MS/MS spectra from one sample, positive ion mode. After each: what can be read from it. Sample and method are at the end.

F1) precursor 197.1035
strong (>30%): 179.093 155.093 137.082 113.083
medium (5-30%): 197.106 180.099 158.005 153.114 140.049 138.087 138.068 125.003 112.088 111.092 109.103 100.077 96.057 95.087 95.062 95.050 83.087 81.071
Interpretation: Likely formula C8H12N4O2 ([M+H]+, ion C8H13N4O2+). It comes off at 216 s.
Annotated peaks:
  83.087 = C6H11+
  95.050 = C6H7O+
  111.092 = C6H11N2+
  113.083 = C4H9N4+
  137.082 = C6H9N4+
  153.114 = C7H13N4+
  155.093 = C6H11N4O+
  179.093 = C8H11N4O+
  197.106 = precursor

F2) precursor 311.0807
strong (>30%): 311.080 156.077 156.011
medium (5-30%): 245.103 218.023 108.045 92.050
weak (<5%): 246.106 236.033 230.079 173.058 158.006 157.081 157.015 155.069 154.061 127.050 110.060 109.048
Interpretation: C12H14N4O4S, seen as [M+H]+. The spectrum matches Sulfadimethoxine, COc1cc(NS(=O)(=O)c2ccc(N)cc2)nc(OC)n1 (MSI level 2). Ambiguous: Sulfadoxine (COc1ncnc(NS(=O)(=O)c2ccc(N)cc2)c1OC) fits too. Compound class: Benzene and substituted derivatives. It comes off at 204 s.
Annotated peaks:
  92.050 = C6H6N+
  108.045 = C6H6NO+
  110.060 = C6H8NO+
  127.050 = C5H7N2O2+
  154.061 = C6H8N3O2+
  156.011 = C6H6NO2S+
  156.077 = C6H10N3O2+
  311.080 = precursor

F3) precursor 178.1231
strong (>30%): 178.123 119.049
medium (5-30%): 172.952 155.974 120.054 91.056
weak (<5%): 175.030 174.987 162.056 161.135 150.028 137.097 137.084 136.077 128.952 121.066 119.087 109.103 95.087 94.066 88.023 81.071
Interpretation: Ion formula C11H16NO+; adduct and structure open. It comes off at 300 s.
Annotated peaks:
  95.087 = C7H11+
  119.049 = C8H7O+
  178.123 = precursor

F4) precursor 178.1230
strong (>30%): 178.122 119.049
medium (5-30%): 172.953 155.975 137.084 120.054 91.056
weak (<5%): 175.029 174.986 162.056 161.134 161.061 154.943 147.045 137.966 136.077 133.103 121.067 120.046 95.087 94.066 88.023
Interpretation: Ion formula C11H16NO+; adduct and structure open. It comes off at 279 s.
Annotated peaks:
  119.049 = C8H7O+
  137.084 = C8H11NO+•
  178.122 = precursor
Candidates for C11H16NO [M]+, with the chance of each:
  trimethyl(phenacyl)azanium, C[N+](C)(C)CC(=O)c1ccccc1 (15%)
  [(E)-2-(4-hydroxyphenyl)ethenyl]-trimethylazanium, C[N+](C)(C)C=Cc1ccc(O)cc1 (5%)
  trimethyl-(4-methylbenzoyl)azanium, Cc1ccc(C(=O)[N+](C)(C)C)cc1 (3%)
  none of these (77%)

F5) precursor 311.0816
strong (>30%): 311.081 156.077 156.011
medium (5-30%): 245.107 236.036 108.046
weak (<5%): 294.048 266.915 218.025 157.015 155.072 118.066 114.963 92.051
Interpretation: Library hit: Sulfadimethoxine; C12H14N4O4S; [M+H]+; COc1cc(NS(=O)(=O)c2ccc(N)cc2)nc(OC)n1. A positional isomer or stereoisomer could give the same spectrum. Compound class: Benzenoids > Benzene and substituted derivatives. It comes off at 215 s.
Annotated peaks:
  155.072 = C8H11O3+
  156.011 = C6H6NO2S+
  156.077 = C6H10N3O2+
  311.081 = precursor

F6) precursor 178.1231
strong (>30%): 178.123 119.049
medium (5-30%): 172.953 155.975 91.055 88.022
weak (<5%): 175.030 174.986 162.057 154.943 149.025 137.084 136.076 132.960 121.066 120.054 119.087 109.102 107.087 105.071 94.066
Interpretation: Ion formula C11H16NO+; adduct and structure open. It comes off at 295 s.
Annotated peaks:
  91.055 = C7H7+
  119.049 = C8H7O+
  136.076 = C8H10NO+
  178.123 = precursor

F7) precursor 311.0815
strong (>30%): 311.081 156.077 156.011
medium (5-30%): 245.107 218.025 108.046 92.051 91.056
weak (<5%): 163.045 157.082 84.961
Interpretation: Putatively Sulfadimethoxine (C12H14N4O4S, [M+H]+): COc1cc(NS(=O)(=O)c2ccc(N)cc2)nc(OC)n1. Compound class: Benzene and substituted derivatives. It comes off at 226 s.
Annotated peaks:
  156.011 = C6H6NO2S+
  156.077 = C6H10N3O2+
  311.081 = precursor

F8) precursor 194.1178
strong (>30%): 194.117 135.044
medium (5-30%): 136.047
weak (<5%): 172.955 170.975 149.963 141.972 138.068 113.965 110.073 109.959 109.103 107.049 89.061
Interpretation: Ion formula C11H16NO2+; adduct and structure open. It comes off at 171 s.
Annotated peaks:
  107.049 = C7H7O+
  135.044 = C8H7O2+
  194.117 = precursor

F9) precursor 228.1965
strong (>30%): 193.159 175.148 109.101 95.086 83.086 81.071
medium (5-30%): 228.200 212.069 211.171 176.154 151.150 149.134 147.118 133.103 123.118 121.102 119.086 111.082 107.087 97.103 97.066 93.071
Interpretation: Ion formula C13H26NO2+; adduct and structure open. Likely class: Fatty Acyls. It comes off at 263 s.
Annotated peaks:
  81.071 = C6H9+
  83.086 = C6H11+
  95.086 = C7H11+
  97.066 = C6H9O+
  107.087 = C8H11+
  109.101 = C8H13+
  111.082 = C7H11O+
  119.086 = C9H11+
  121.102 = C9H13+
  123.118 = C9H15+
  147.118 = C11H15+
  175.148 = C13H19+
  193.159 = C13H21O+
  211.171 = C13H23O2+

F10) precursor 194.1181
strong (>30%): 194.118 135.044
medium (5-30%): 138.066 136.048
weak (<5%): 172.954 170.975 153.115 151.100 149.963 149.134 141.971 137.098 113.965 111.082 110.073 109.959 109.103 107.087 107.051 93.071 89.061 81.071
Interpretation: Ion formula C11H16NO2+; adduct and structure open. It comes off at 214 s.
Annotated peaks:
  135.044 = C8H7O2+
  194.118 = precursor

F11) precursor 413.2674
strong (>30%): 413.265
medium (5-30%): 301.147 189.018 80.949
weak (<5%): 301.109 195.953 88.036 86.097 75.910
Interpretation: Unknown. It comes off at 281 s.

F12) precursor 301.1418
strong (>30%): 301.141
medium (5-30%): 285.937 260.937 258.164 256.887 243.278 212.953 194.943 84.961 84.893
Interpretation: Unknown. It comes off at 210 s.

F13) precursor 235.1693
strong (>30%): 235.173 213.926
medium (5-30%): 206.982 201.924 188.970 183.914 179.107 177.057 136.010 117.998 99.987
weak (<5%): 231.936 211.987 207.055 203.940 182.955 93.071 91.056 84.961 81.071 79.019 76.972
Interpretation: Unassigned. It comes off at 180 s.

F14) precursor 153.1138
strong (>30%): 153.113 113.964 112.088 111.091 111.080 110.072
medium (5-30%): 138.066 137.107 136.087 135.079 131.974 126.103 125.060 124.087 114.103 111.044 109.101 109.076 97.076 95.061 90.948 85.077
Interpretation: Ion formula C7H13N4+; adduct and structure open. It comes off at 235 s.
Annotated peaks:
  85.077 = C4H9N2+
  95.061 = C5H7N2+
  97.076 = C5H9N2+
  109.076 = C6H9N2+
  110.072 = C5H8N3+
  111.091 = C6H11N2+
  112.088 = C5H10N3+
  114.103 = C5H12N3+
  124.087 = C6H10N3+
  126.103 = C6H12N3+
  136.087 = C7H10N3+
  153.113 = precursor

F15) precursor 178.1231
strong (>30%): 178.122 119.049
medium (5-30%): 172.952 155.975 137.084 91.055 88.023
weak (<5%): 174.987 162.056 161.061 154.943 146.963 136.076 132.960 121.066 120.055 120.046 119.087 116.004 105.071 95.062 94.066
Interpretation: Ion formula C11H16NO+; adduct and structure open. It comes off at 274 s.
Annotated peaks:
  91.055 = C7H7+
  119.049 = C8H7O+
  136.076 = C8H10NO+
  137.084 = C8H11NO+•
  178.122 = precursor
Candidates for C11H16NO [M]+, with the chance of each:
  trimethyl(phenacyl)azanium, C[N+](C)(C)CC(=O)c1ccccc1 (15%)
  [(E)-2-(4-hydroxyphenyl)ethenyl]-trimethylazanium, C[N+](C)(C)C=Cc1ccc(O)cc1 (5%)
  trimethyl-(4-methylbenzoyl)azanium, Cc1ccc(C(=O)[N+](C)(C)C)cc1 (3%)
  none of these (77%)

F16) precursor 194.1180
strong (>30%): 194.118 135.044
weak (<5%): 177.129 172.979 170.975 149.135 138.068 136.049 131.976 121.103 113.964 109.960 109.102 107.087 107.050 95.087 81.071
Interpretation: Ion formula C11H16NO2+; adduct and structure open. It comes off at 294 s.
Annotated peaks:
  107.050 = C7H7O+
  135.044 = C8H7O2+
  194.118 = precursor

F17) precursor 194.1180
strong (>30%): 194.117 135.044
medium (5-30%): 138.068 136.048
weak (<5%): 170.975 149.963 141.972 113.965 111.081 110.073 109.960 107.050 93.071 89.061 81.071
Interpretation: Ion formula C11H16NO2+; adduct and structure open. It comes off at 176 s.
Annotated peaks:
  107.050 = C7H7O+
  135.044 = C8H7O2+
  194.117 = precursor

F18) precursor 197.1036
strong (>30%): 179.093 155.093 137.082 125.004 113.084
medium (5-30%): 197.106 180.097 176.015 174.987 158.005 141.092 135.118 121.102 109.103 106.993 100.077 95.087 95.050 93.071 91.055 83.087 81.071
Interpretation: Likely formula C8H12N4O2 ([M+H]+, ion C8H13N4O2+). It comes off at 186 s.
Annotated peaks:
  83.087 = C6H11+
  95.050 = C6H7O+
  137.082 = C6H9N4+
  155.093 = C6H11N4O+
  179.093 = C8H11N4O+
  197.106 = precursor

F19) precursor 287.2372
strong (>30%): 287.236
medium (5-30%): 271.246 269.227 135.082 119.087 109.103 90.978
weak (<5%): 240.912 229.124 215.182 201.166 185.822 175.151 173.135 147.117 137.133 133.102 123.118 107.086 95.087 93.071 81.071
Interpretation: Ion formula C20H31O+; adduct and structure open. It comes off at 237 s.
Annotated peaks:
  81.071 = C6H9+
  93.071 = C7H9+
  95.087 = C7H11+
  107.086 = C8H11+
  109.103 = C8H13+
  119.087 = C9H11+
  123.118 = C9H15+
  133.102 = C10H13+
  137.133 = C10H17+
  147.117 = C11H15+
  269.227 = C20H29+
  287.236 = precursor

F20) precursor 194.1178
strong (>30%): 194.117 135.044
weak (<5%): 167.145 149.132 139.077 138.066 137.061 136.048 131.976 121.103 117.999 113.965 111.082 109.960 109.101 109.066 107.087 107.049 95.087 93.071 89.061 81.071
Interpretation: Ion formula C11H16NO2+; adduct and structure open. It comes off at 300 s.
Annotated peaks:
  81.071 = C6H9+
  107.049 = C7H7O+
  107.087 = C8H11+
  109.101 = C8H13+
  135.044 = C8H7O2+
  194.117 = precursor

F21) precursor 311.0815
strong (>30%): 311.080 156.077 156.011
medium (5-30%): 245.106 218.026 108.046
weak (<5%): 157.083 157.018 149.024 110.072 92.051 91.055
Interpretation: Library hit: Sulfadimethoxine; C12H14N4O4S; [M+H]+; COc1cc(NS(=O)(=O)c2ccc(N)cc2)nc(OC)n1. No standard was run, so an isomer is possible. (Benzenoids / Benzene and substituted derivatives). It comes off at 221 s.
Annotated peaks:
  156.011 = C6H6NO2S+
  156.077 = C6H10N3O2+
  218.026 = C9H6N4OS+•
  311.080 = precursor

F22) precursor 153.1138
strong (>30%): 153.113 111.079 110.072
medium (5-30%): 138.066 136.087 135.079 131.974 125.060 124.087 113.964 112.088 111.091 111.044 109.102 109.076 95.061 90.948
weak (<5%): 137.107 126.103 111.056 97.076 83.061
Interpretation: Ion formula C7H13N4+; adduct and structure open. It comes off at 224 s.
Annotated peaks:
  83.061 = C4H7N2+
  95.061 = C5H7N2+
  97.076 = C5H9N2+
  109.076 = C6H9N2+
  110.072 = C5H8N3+
  111.091 = C6H11N2+
  112.088 = C5H10N3+
  124.087 = C6H10N3+
  136.087 = C7H10N3+
  153.113 = precursor

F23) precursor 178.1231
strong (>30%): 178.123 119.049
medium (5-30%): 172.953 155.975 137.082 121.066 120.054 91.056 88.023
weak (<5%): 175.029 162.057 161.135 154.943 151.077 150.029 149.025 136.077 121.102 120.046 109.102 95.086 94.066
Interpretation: Ion formula C11H16NO+; adduct and structure open. It comes off at 290 s.
Annotated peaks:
  95.086 = C7H11+
  119.049 = C8H7O+
  121.066 = C8H9O+
  178.123 = precursor

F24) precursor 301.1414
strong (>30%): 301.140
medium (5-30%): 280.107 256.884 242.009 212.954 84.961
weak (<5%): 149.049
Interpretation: No annotation. It comes off at 170 s.

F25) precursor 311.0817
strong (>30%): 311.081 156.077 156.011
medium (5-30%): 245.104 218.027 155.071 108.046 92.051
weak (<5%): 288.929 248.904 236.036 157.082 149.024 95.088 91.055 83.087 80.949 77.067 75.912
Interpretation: Putatively Sulfadimethoxine (C12H14N4O4S, [M+H]+): COc1cc(NS(=O)(=O)c2ccc(N)cc2)nc(OC)n1 Ambiguous: Sulfadoxine (COc1ncnc(NS(=O)(=O)c2ccc(N)cc2)c1OC) fits too. Belongs to Benzene and substituted derivatives. It comes off at 210 s.
Annotated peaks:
  155.071 = C8H11O3+
  156.011 = C6H6NO2S+
  156.077 = C6H10N3O2+
  218.027 = C9H6N4OS+•
  245.104 = C12H13N4O2+
  311.081 = precursor

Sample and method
MS platform: Q Exactive
Preparation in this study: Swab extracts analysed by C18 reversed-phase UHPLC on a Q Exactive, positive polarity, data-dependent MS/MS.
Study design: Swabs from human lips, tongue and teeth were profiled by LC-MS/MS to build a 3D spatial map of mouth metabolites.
Method: C18 RP-UHPLC, Q Exactive, positive mode
Run type: standard
Dataset: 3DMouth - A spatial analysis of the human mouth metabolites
